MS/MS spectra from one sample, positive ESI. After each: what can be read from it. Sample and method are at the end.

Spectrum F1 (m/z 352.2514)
79.0549; 4 C6H7+ | 81.0705; 17 C6H9+ | 83.0498; 2 | 83.0862; 7 C6H11+ | 91.0548; 5 C7H7+ | 93.0704; 5 C7H9+ | 95.0861; 18 C7H11+ | 97.1017; 5 C7H13+ | 105.0703; 4 C8H9+ | 105.9962; 11 C2H4NO2S+ | 107.0860; 4 | 109.1016; 13 C8H13+ | 117.0702; 3 | 119.0858; 3 | 121.1015; 3 | 123.1171; 6 C9H15+ | 124.0066; 69 C2H6NO3S+ | 129.0700; 2 | 131.0858; 4 | 133.1013; 4 | 135.0807; 2 | 145.1012; 3 | 157.1011; 2 | 159.1171; 3 | 169.1011; 2 | 171.1165; 2 | 171.1381; 7 C10H19O2+ | 238.2529; 2 | 252.2687; 15 C17H34N+ (H4O4S lost) | 303.1595; 2 | 317.2118; 3 | 334.2411; 100 C17H36NO3S+ (H2O lost) | 352.2524; 24 C17H38NO4S+ (precursor)
Interpretation: Ion C17H38NO4S+, likely [M+H]+ of C17H37NO4S; structure open. Likely class: Organic sulfonic acids and derivatives. Estimated probability 0.96. tR 584 s.
Chance of each structure for C17H37NO4S [M+H]+: 30% Capnine, CC(C)CCCCCCCCCCCC(O)C(N)CS(=O)(=O)O; 8% CCCCCCCCCCCCCCC(O)C(N)CS(=O)(=O)O (in silico); 62% other

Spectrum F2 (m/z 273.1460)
79.0548; 8 C6H7+ | 81.0704; 7 C6H9+ | 91.0547; 9 C7H7+ | 93.0704; 27 C7H9+ | 95.0860; 11 C7H11+ | 105.0702; 31 C8H9+ | 107.0859; 11 C8H11+ | 109.0651; 13 C7H9O+ | 117.0701; 7 C9H9+ | 119.0857; 18 C9H11+ | 121.1014; 53 C9H13+ | 123.0806; 7 C8H11O+ | 129.0700; 6 C10H9+ | 131.0856; 15 C10H11+ | 133.0648; 81 C9H9O+ | 133.1012; 13 C10H13+ | 143.0855; 11 C11H11+ | 145.1012; 15 C11H13+ | 149.0961; 19 C10H13O+ | 155.0854; 6 C12H11+ | 156.0934; 6 | 157.1012; 20 C12H13+ | 159.1169; 6 C12H15+ | 161.0959; 6 C11H13O+ | 167.1066; 30 C10H15O2+ | 169.1011; 7 C13H13+ | 171.1168; 17 C13H15+ | 173.1325; 10 C13H17+ | 175.1118; 6 C12H15O+ (C3H7NaO2 lost) | 185.1323; 5 C14H17+ (CH5NaO3 lost) | 195.1169; 5 C15H15+ (H7NaO3 lost) | 197.1324; 13 C15H17+ (H5NaO3 lost) | 199.1117; 13 C14H15O+ (CH7NaO2 lost) | 213.1636; 11 | 255.1741; 11 | 273.1455; 100 C15H22NaO3+ (precursor)
Interpretation: Ion C15H22NaO3+, likely [M+Na]+ of C15H22O3; structure open. Estimated probability 0.96. tR 569 s.

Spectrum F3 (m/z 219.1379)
79.0549; 3 C6H7+ | 91.0547; 5 C7H7+ | 93.0704; 3 C7H9+ | 95.0860; 16 C7H11+ | 97.0652; 3 C6H9O+ | 105.0703; 5 C8H9+ | 107.0859; 4 C8H11+ | 109.0651; 14 C7H9O+ | 109.1015; 3 C8H13+ | 117.0702; 7 C9H9+ | 119.0858; 8 C9H11+ | 121.1014; 6 C9H13+ (C5H6O2 lost) | 123.0443; 14 C7H7O2+ (C7H12 lost) | 123.0806; 25 C8H11O+ (C6H8O lost) | 131.0856; 21 C10H11+ (C4H8O2 lost) | 133.1012; 4 C10H13+ (C4H6O2 lost) | 135.0442; 8 C8H7O2+ (C6H12 lost) | 135.0805; 4 C9H11O+ (C5H8O lost) | 137.0961; 17 C9H13O+ (C5H6O lost) | 145.1012; 25 C11H13+ (C3H6O2 lost) | 147.1169; 3 C11H15+ (C3H4O2 lost) | 149.0598; 5 C9H9O2+ (C5H10 lost) | 158.1091; 4 | 159.0806; 4 C11H11O+ (C3H8O lost) | 159.1168; 12 C12H15+ (C2H4O2 lost) | 163.0753; 6 C10H11O2+ (C4H8 lost) | 163.1118; 3 C11H15O+ (C3H4O lost) | 169.1012; 3 | 173.1325; 71 C13H17+ (CH2O2 lost) | 177.0909; 7 C11H13O2+ (C3H6 lost) | 187.1117; 6 C13H15O+ (CH4O lost) | 191.1016; 4 | 191.1430; 15 C13H19O+ (CO lost) | 201.1273; 6 C14H17O+ (H2O lost) | 204.1145; 5 | 219.1379; 100 C14H19O2+ (precursor)
Interpretation: The ion is C14H19O2+. Estimated probability 1.00. tR 575 s.

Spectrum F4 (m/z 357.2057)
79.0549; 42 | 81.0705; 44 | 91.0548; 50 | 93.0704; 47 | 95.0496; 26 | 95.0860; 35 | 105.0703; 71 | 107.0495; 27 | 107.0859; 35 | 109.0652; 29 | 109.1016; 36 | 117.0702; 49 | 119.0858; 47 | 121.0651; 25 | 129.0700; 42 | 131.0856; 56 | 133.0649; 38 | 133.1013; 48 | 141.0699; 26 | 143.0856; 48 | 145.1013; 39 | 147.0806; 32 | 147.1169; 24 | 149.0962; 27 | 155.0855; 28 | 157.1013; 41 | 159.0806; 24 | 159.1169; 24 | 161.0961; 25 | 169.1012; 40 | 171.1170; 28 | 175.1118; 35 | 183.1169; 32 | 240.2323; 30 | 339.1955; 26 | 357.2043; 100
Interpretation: Not annotated. tR 565 s.

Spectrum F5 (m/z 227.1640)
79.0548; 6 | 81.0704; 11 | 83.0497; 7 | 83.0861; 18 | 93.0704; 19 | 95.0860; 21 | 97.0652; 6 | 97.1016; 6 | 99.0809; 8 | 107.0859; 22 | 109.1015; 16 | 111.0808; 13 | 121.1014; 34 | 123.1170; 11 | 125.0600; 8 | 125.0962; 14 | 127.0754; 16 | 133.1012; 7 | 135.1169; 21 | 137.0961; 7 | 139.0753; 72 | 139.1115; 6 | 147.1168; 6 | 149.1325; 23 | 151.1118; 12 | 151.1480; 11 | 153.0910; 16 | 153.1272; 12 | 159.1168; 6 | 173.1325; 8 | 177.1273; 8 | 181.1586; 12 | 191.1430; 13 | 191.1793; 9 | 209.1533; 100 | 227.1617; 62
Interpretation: Unassigned. tR 587 s.

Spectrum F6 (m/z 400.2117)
76.0400; 10 C2H6NO2+ | 81.0705; 10 C6H9+ | 91.0548; 49 C7H7+ | 93.0704; 13 C7H9+ | 105.0703; 22 C8H9+ | 107.0859; 22 C8H11+ | 109.0651; 15 C7H9O+ | 117.0702; 15 C9H9+ | 119.0859; 11 C9H11+ | 120.0811; 14 | 121.1015; 11 C9H13+ | 129.0701; 13 C10H9+ | 131.0857; 36 C10H11+ | 133.0649; 48 C9H9O+ | 133.1013; 12 C10H13+ | 135.0806; 21 C9H11O+ | 141.0699; 12 C11H9+ | 145.1012; 13 C11H13+ | 147.1169; 10 C11H15+ | 149.0962; 26 C10H13O+ | 155.0856; 25 C12H11+ | 159.0805; 13 C11H11O+ | 167.0854; 10 C13H11+ | 169.1011; 12 C13H13+ | 171.0805; 11 C12H11O+ | 173.0963; 12 C12H13O+ | 176.1067; 9 C11H14NO+ | 177.0911; 20 C11H13O2+ | 197.0961; 12 C14H13O+ | 206.1178; 14 C12H16NO2+ | 261.1640; 10 C20H21+ | 289.1588; 24 C21H21O+ | 307.1693; 12 C21H23O2+ (C2H7NO3 lost) | 324.1959; 13 C21H26NO2+ (C2H4O3 lost) | 382.2015; 100 C23H28NO4+ (H2O lost) | 400.2165; 30 C23H30NO5+ (precursor)
Interpretation: The ion is C23H30NO5+. Estimated probability 0.99. tR 577 s.

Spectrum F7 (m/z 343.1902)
79.0549; 21 C6H7+ | 81.0705; 26 C6H9+ | 91.0547; 28 C7H7+ | 93.0704; 27 C7H9+ | 95.0860; 20 C7H11+ | 97.0652; 20 C6H9O+ | 105.0703; 27 C8H9+ | 107.0859; 19 C8H11+ | 117.0702; 27 C9H9+ | 119.0857; 27 C9H11+ | 121.1013; 14 C9H13+ | 129.0700; 23 C10H9+ | 131.0857; 34 C10H11+ | 133.1013; 23 C10H13+ | 135.0806; 14 C9H11O+ | 141.0699; 16 C11H9+ | 143.0856; 24 C11H11+ | 145.1013; 32 C11H13+ | 147.0804; 15 C10H11O+ | 155.0854; 15 C12H11+ | 157.1012; 28 C12H13+ | 159.1168; 14 C12H15+ | 169.1012; 31 C13H13+ | 171.1168; 21 C13H15+ | 181.1011; 14 C14H13+ | 183.1170; 17 C14H15+ | 195.1169; 23 C15H15+ | 213.1273; 17 C15H17O+ | 223.1481; 14 C17H19+ | 265.1587; 23 C19H21O+ (C2H6O3 lost) | 269.1535; 99 C18H21O2+ (C3H6O2 lost) | 283.1694; 14 C19H23O2+ (C2H4O2 lost) | 293.1536; 18 C20H21O2+ (CH6O2 lost) | 311.1642; 100 C20H23O3+ (CH4O lost) | 325.2163; 25 | 343.1890; 83 C21H27O4+ (precursor)
Interpretation: The ion is C21H27O4+. Estimated probability 1.00. tR 565 s.

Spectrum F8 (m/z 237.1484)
91.0546; 3 C7H7+ | 93.0703; 4 C7H9+ | 95.0859; 3 C7H11+ | 105.0702; 10 C8H9+ | 107.0858; 10 C8H11+ | 117.0700; 5 C9H9+ | 119.0857; 20 C9H11+ | 121.1013; 13 C9H13+ | 123.0806; 3 C8H11O+ | 131.0856; 20 C10H11+ | 133.1012; 17 C10H13+ | 135.0805; 4 C9H11O+ | 135.1168; 13 C10H15+ | 137.0962; 2 | 141.0546; 17 | 144.0933; 5 | 145.1011; 5 C11H13+ (C3H8O3 lost) | 149.0961; 8 C10H13O+ (C4H8O2 lost) | 149.1325; 5 C11H17+ (C3H4O3 lost) | 159.1168; 87 C12H15+ (C2H6O3 lost) | 161.1324; 94 C12H17+ (C2H4O3 lost) | 163.0752; 3 C10H11O2+ (C4H10O lost) | 163.1116; 9 C11H15O+ (C3H6O2 lost) | 172.0882; 2 | 177.0912; 7 C11H13O2+ (C3H8O lost) | 177.1273; 26 C12H17O+ (C2H4O2 lost) | 181.1220; 4 | 187.1117; 18 C13H15O+ (CH6O2 lost) | 190.0987; 6 | 191.1429; 21 | 193.1586; 3 | 195.1378; 3 | 204.1144; 7 | 205.1222; 100 C13H17O2+ (CH4O lost) | 219.1378; 84 C14H19O2+ (H2O lost) | 237.1473; 20 C14H21O3+ (precursor)
Interpretation: Level 3: related to the [M+H]+ ion of Methyl jasmonate, CCC=CCC1C(=O)CCC1CC(=O)OC, with +C (+12.0000 Da). So [M+H]+ of C14H20O3. The formula is firmer than the structure. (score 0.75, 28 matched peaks). tR 564 s.

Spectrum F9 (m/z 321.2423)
79.0548; 6 C6H7+ | 81.0705; 8 C6H9+ | 91.0547; 6 C7H7+ | 93.0704; 9 C7H9+ | 95.0860; 6 C7H11+ | 105.0703; 8 C8H9+ | 107.0859; 9 C8H11+ | 109.0652; 4 C7H9O+ | 109.1015; 6 C8H13+ | 117.0702; 4 | 119.0858; 10 C9H11+ | 121.0651; 3 | 121.1014; 8 C9H13+ | 123.0806; 4 C8H11O+ | 129.0701; 4 | 131.0857; 5 C10H11+ | 133.1013; 9 C10H13+ | 135.0806; 6 C9H11O+ | 135.1169; 12 C10H15+ | 137.0962; 4 | 143.0857; 4 | 145.1012; 7 C11H13+ | 147.1168; 12 C11H15+ | 149.0961; 10 C10H13O+ | 151.1118; 8 C10H15O+ | 157.1012; 4 | 159.1168; 5 C12H15+ | 161.1324; 6 C12H17+ | 163.1117; 18 C11H15O+ | 169.1011; 4 | 173.0961; 3 | 173.1324; 4 | 175.1480; 7 C13H19+ | 211.1482; 4 | 275.2368; 20 C19H31O+ (CH2O2 lost) | 303.2316; 100 C20H31O2+ (H2O lost)
Interpretation: Ion C20H33O3+, likely [M+H]+ of C20H32O3; structure open. Estimated probability 0.88. tR 572 s.
Chance of each structure for C20H32O3 [M+H]+: 40% 12,15-Epoxy-13,14-dimethyloctadeca-12,14,16-trienoic acid, CC=Cc1oc(CCCCCCCCCCC(=O)O)c(C)c1C; 6% 6-Oxocativic acid, CC1=CC(=O)C2C(C)(C)CCCC2(C)C1CCC(C)CC(=O)O; 54% other

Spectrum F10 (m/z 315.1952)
79.0548; 30 C6H7+ | 81.0705; 34 C6H9+ | 91.0547; 33 C7H7+ | 93.0703; 39 C7H9+ | 95.0860; 31 C7H11+ | 105.0702; 34 C8H9+ | 107.0858; 28 C8H11+ | 109.0651; 25 C7H9O+ | 109.1015; 26 C8H13+ | 117.0701; 28 C9H9+ | 119.0858; 35 C9H11+ | 121.1014; 39 C9H13+ | 129.0700; 31 C10H9+ | 131.0856; 40 C10H11+ | 133.1013; 29 C10H13+ | 135.0805; 25 C9H11O+ | 143.0856; 30 C11H11+ | 145.1013; 29 C11H13+ | 147.0805; 24 C10H11O+ | 149.0961; 31 C10H13O+ | 157.1012; 32 C12H13+ | 159.0805; 25 C11H11O+ | 161.0960; 24 C11H13O+ | 169.1010; 22 C13H13+ | 171.1167; 35 C13H15+ | 173.0961; 23 C12H13O+ | 195.1168; 26 C15H15+ | 199.1117; 33 C14H15O+ | 213.1274; 32 C15H17O+ | 215.1066; 21 C14H15O2+ | 233.1532; 24 C15H21O2+ (C5H6O lost) | 241.1221; 46 C16H17O2+ (C4H10O lost) | 255.1383; 22 C17H19O2+ (C3H8O lost) | 283.1331; 28 | 297.1851; 34 C20H25O2+ (H2O lost) | 315.1957; 100 C20H27O3+ (precursor)
Interpretation: The ion is C20H27O3+. Estimated probability 1.00. tR 586 s.

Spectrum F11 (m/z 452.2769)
79.0549; 6 C6H7+ | 81.0705; 11 C6H9+ | 83.0862; 6 C6H11+ | 91.0548; 5 C7H7+ | 93.0705; 8 C7H9+ | 95.0497; 3 | 95.0861; 9 C7H11+ | 97.0653; 3 | 97.1017; 4 C7H13+ | 105.0704; 4 C8H9+ | 107.0860; 5 C8H11+ | 109.0653; 4 | 109.1017; 4 C8H13+ | 111.0809; 2 | 117.0702; 3 | 119.0858; 4 | 121.0650; 3 | 121.1015; 7 C9H13+ | 123.1172; 2 | 129.0702; 2 | 131.0856; 4 C10H11+ | 133.1012; 3 | 135.0807; 3 | 135.1171; 5 C10H15+ | 143.0860; 3 | 145.1013; 4 | 149.0961; 2 | 149.1329; 2 | 155.0106; 5 C3H8O5P+ | 157.1012; 3 | 237.2211; 4 C16H29O+ | 280.2635; 7 C18H34NO+ | 311.2582; 100 C19H35O3+ | 391.2244; 2 | 403.2154; 3 | 434.2671; 3
Interpretation: Level 3: LPE 16:1 | C21H42NO7P | [M+H]+. tR 586 s.

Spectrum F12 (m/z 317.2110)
79.0549; 22 C6H7+ | 81.0705; 36 C6H9+ | 91.0547; 24 C7H7+ | 93.0704; 24 C7H9+ | 95.0860; 33 C7H11+ | 105.0703; 29 C8H9+ | 107.0495; 70 C7H7O+ | 107.0859; 25 C8H11+ | 109.0652; 21 C7H9O+ | 109.1015; 23 C8H13+ | 117.0701; 21 C9H9+ | 119.0858; 29 C9H11+ | 121.0651; 24 C8H9O+ | 123.1170; 32 C9H15+ | 131.0856; 23 C10H11+ | 133.0648; 25 C9H9O+ | 135.0805; 35 C9H11O+ | 137.1326; 30 C10H17+ | 143.0855; 24 C11H11+ | 145.1012; 25 C11H13+ | 149.0961; 22 C10H13O+ | 159.1167; 21 C12H15+ | 161.0960; 23 C11H13O+ | 169.1012; 26 C13H13+ | 173.0961; 23 C12H13O+ | 177.0911; 30 C11H13O2+ | 189.0910; 28 C12H13O2+ | 191.1066; 21 C12H15O2+ | 191.1430; 40 C13H19O+ | 211.1118; 29 | 225.1274; 21 | 229.1222; 43 C15H17O2+ (C5H12O lost) | 267.1378; 29 | 285.1487; 38 | 299.1999; 76 C20H27O2+ (H2O lost) | 317.2105; 100 C20H29O3+ (precursor)
Interpretation: The ion is C20H29O3+. Estimated probability 1.00. tR 565 s.

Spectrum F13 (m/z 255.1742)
79.0549; 5 C6H7+ | 81.0705; 5 C6H9+ | 93.0704; 12 C7H9+ | 95.0860; 10 C7H11+ | 102.0013; 21 | 105.0703; 14 C8H9+ | 107.0859; 13 C8H11+ | 109.0652; 5 C7H9O+ | 109.1016; 6 C8H13+ | 119.0858; 11 C9H11+ | 121.1015; 23 C9H13+ | 123.0807; 6 C8H11O+ | 131.0857; 6 C10H11+ | 133.0650; 64 C9H9O+ | 133.1012; 6 C10H13+ | 135.0805; 9 C9H11O+ | 143.0857; 7 C11H11+ | 145.1012; 6 C11H13+ | 149.0962; 19 C10H13O+ | 155.0854; 6 C12H11+ | 157.1013; 11 C12H13+ (C6H10O lost) | 159.1169; 6 C12H15+ (C6H8O lost) | 169.1012; 9 C13H13+ (C5H10O lost) | 171.1169; 10 C13H15+ (C5H8O lost) | 177.1276; 6 C12H17O+ (C6H6 lost) | 195.1172; 9 C15H15+ (C3H8O lost) | 197.1326; 28 C15H17+ (C3H6O lost) | 199.1120; 8 C14H15O+ (C4H8 lost) | 211.1482; 12 C16H19+ (C2H4O lost) | 212.1562; 7 C16H20+• | 213.1292; 5 | 213.1638; 18 C16H21+ (C2H2O lost) | 214.1260; 30 | 237.1639; 12 C18H21+ (H2O lost) | 237.1856; 5 | 255.1745; 100 C18H23O+ (precursor)
Interpretation: The ion is C18H23O+. Estimated probability 0.94. tR 564 s.

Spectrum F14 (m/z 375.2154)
79.0549; 23 C6H7+ | 81.0705; 20 C6H9+ | 91.0548; 22 C7H7+ | 93.0704; 26 C7H9+ | 95.0496; 12 C6H7O+ | 95.0860; 16 C7H11+ | 105.0703; 25 C8H9+ | 107.0495; 12 C7H7O+ | 107.0860; 18 C8H11+ | 109.0651; 12 C7H9O+ | 117.0702; 19 C9H9+ | 119.0858; 21 C9H11+ | 121.0650; 13 C8H9O+ | 121.1015; 13 C9H13+ | 129.0701; 16 C10H9+ | 131.0857; 25 C10H11+ | 133.1014; 18 C10H13+ | 135.0806; 12 C9H11O+ | 143.0857; 17 C11H11+ | 145.1012; 20 C11H13+ | 147.0804; 13 C10H11O+ | 147.1169; 12 C11H15+ | 149.0961; 11 C10H13O+ | 155.0855; 11 C12H11+ | 157.1012; 20 C12H13+ | 159.1168; 12 C12H15+ | 161.0961; 11 C11H13O+ | 169.1012; 15 C13H13+ | 171.1169; 13 C13H15+ | 173.0962; 10 C12H13O+ | 181.1015; 10 C14H13+ | 183.1168; 12 C14H15+ | 185.0964; 9 C13H13O+ | 269.1540; 10 C18H21O2+ | 311.1642; 11 C20H23O3+ (C2H8O2 lost) | 375.2150; 100 C22H31O5+ (precursor)
Interpretation: The ion is C22H31O5+. Estimated probability 1.00. tR 582 s.

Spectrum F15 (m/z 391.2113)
79.0549; 17 C6H7+ | 81.0342; 25 C5H5O+ | 81.0705; 20 C6H9+ | 91.0548; 20 C7H7+ | 93.0704; 18 C7H9+ | 95.0497; 13 C6H7O+ | 95.0860; 17 C7H11+ | 105.0703; 20 C8H9+ | 107.0496; 13 C7H7O+ | 107.0859; 19 C8H11+ | 109.0651; 13 C7H9O+ | 115.0756; 13 C6H11O2+ | 117.0702; 14 C9H9+ | 119.0858; 21 C9H11+ | 129.0700; 13 C10H9+ | 131.0857; 19 C10H11+ | 133.1012; 17 C10H13+ | 135.0805; 13 C9H11O+ | 143.0704; 14 C7H11O3+ | 145.1013; 17 C11H13+ | 149.0235; 100 C8H5O3+ | 149.0597; 15 C9H9O2+ | 149.0962; 13 C10H13O+ | 157.1012; 12 C12H13+ | 161.0961; 14 C11H13O+ | 173.0962; 18 C12H13O+ | 191.0704; 18 C11H11O3+ | 201.0913; 13 C13H13O2+ | 233.1171; 14 C14H17O3+ | 281.1539; 18 C19H21O2+ | 285.1481; 34 C18H21O3+ | 299.1642; 43 C19H23O3+ (C3H8O3 lost) | 309.1485; 16 C20H21O3+ (C2H10O3 lost) | 327.1593; 50 C20H23O4+ (C2H8O2 lost) | 359.1852; 36 C21H27O5+ (CH4O lost) | 391.2094; 43 C22H31O6+ (precursor)
Interpretation: The ion is C22H31O6+. Estimated probability 0.98. tR 571 s.

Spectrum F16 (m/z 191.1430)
79.0548; 6 C6H7+ | 81.0705; 15 C6H9+ | 83.0496; 3 | 83.0861; 4 | 85.0655; 4 | 91.0547; 10 C7H7+ | 93.0703; 8 C7H9+ (C6H10O lost) | 95.0497; 7 C6H7O+ (C7H12 lost) | 95.0860; 9 C7H11+ (C6H8O lost) | 97.0653; 3 | 105.0703; 15 C8H9+ (C5H10O lost) | 107.0859; 15 C8H11+ (C5H8O lost) | 109.0651; 29 C7H9O+ (C6H10 lost) | 109.1015; 18 C8H13+ (C5H6O lost) | 117.0702; 12 C9H9+ (C4H10O lost) | 119.0858; 9 C9H11+ (C4H8O lost) | 121.0650; 5 C8H9O+ (C5H10 lost) | 121.1014; 22 C9H13+ (C4H6O lost) | 123.0807; 100 C8H11O+ (C5H8 lost) | 129.0699; 3 | 131.0857; 47 C10H11+ (C3H8O lost) | 133.1013; 28 C10H13+ (C3H6O lost) | 135.0805; 41 C9H11O+ (C4H8 lost) | 135.1167; 5 C10H15+ (C3H4O lost) | 144.0934; 4 | 145.1012; 16 C11H13+ (C2H6O lost) | 147.1167; 6 C11H15+ (C2H4O lost) | 149.0962; 10 C10H13O+ (C3H6 lost) | 149.1326; 6 C11H17+ (C2H2O lost) | 158.1091; 4 | 159.1168; 21 C12H15+ (CH4O lost) | 163.1117; 5 C11H15O+ (C2H4 lost) | 163.1485; 3 | 173.0964; 5 | 173.1326; 35 C13H17+ (H2O lost) | 191.1431; 98 C13H19O+ (precursor)
Interpretation: The ion is C13H19O+. Estimated probability 1.00. tR 570 s.

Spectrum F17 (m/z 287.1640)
79.0549; 34 C6H7+ | 81.0705; 53 C6H9+ | 91.0548; 32 C7H7+ | 93.0704; 37 C7H9+ | 95.0860; 58 C7H11+ | 105.0703; 41 C8H9+ | 107.0859; 54 C8H11+ | 109.0651; 22 C7H9O+ | 109.1015; 97 C8H13+ | 117.0701; 47 C9H9+ | 119.0858; 39 C9H11+ | 121.1014; 32 C9H13+ | 129.0701; 43 C10H9+ | 131.0857; 57 C10H11+ | 133.0650; 22 C9H9O+ | 133.1013; 27 C10H13+ | 143.0856; 49 C11H11+ | 145.0648; 25 C10H9O+ | 145.1013; 55 C11H13+ | 155.0854; 31 C12H11+ | 157.1013; 41 C12H13+ | 159.0806; 27 C11H11O+ | 159.1170; 41 C12H15+ | 167.0855; 25 C13H11+ | 169.1012; 23 C13H13+ | 171.1169; 35 C13H15+ | 173.0963; 60 C12H13O+ | 173.1325; 37 C13H17+ | 181.1011; 26 C14H13+ | 185.0962; 28 C13H13O+ | 209.1325; 28 C16H17+ (C2H6O3 lost) | 213.1641; 22 C16H21+ (C2H2O3 lost) | 219.1382; 28 C14H19O2+ (C4H4O lost) | 227.1426; 36 C16H19O+ (C2H4O2 lost) | 269.1540; 40 C18H21O2+ (H2O lost) | 287.1644; 100 C18H23O3+ (precursor)
Interpretation: The ion is C18H23O3+. Estimated probability 1.00. tR 571 s.

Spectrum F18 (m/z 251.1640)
79.0548; 5 C6H7+ | 81.0705; 6 C6H9+ | 91.0547; 7 C7H7+ | 93.0704; 7 C7H9+ | 95.0496; 7 C6H7O+ | 95.0860; 9 C7H11+ | 105.0703; 6 C8H9+ | 107.0859; 8 C8H11+ | 109.1015; 7 C8H13+ | 117.0701; 7 C9H9+ | 119.0858; 6 C9H11+ | 121.0650; 4 | 121.1014; 10 C9H13+ | 123.0807; 4 C8H11O+ | 131.0856; 17 C10H11+ | 133.1012; 6 C10H13+ | 135.0806; 7 C9H11O+ | 135.1168; 5 C10H15+ | 145.1012; 14 C11H13+ | 147.1169; 3 | 149.0961; 5 C10H13O+ | 159.0806; 5 | 159.1169; 8 C12H15+ (C3H8O3 lost) | 163.1118; 6 C11H15O+ (C4H8O2 lost) | 173.1325; 45 C13H17+ (C2H6O3 lost) | 177.0911; 6 C11H13O2+ (C4H10O lost) | 177.1273; 7 C12H17O+ (C3H6O2 lost) | 183.1168; 4 C14H15+ (CH8O3 lost) | 191.1072; 6 C12H15O2+ (C3H8O lost) | 191.1430; 76 C13H19O+ (C2H4O2 lost) | 201.1273; 7 C14H17O+ (CH6O2 lost) | 209.1167; 5 C12H17O3+ (C3H6 lost) | 219.1018; 3 | 219.1379; 100 C14H19O2+ (CH4O lost) | 233.1535; 5 C15H21O2+ (H2O lost) | 251.1637; 25 C15H23O3+ (precursor)
Interpretation: Ion C15H23O3+, likely [M+H]+ of C15H22O3; structure open. Estimated probability 0.90. tR 587 s.
Chance of each structure for C15H22O3 [M+H]+: 6% C=C1C2CCC(C)(C)C1CCC(=O)C2C(=O)OC; 4% 3-(2-adamantyl)-2-(methoxymethyl)prop-2-enoic acid, COCC(=CC1C2CC3CC(C2)CC1C3)C(=O)O; 90% other

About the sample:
Organism listed for the study: Lingulodinium
MS platform: Q Exactive
Preparation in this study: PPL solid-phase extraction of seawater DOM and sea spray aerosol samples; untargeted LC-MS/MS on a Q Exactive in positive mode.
Material: seawater dissolved organic matter (PPL extracted)
Method: positive mode
Setting: coastal pier, red tide bloom
Title: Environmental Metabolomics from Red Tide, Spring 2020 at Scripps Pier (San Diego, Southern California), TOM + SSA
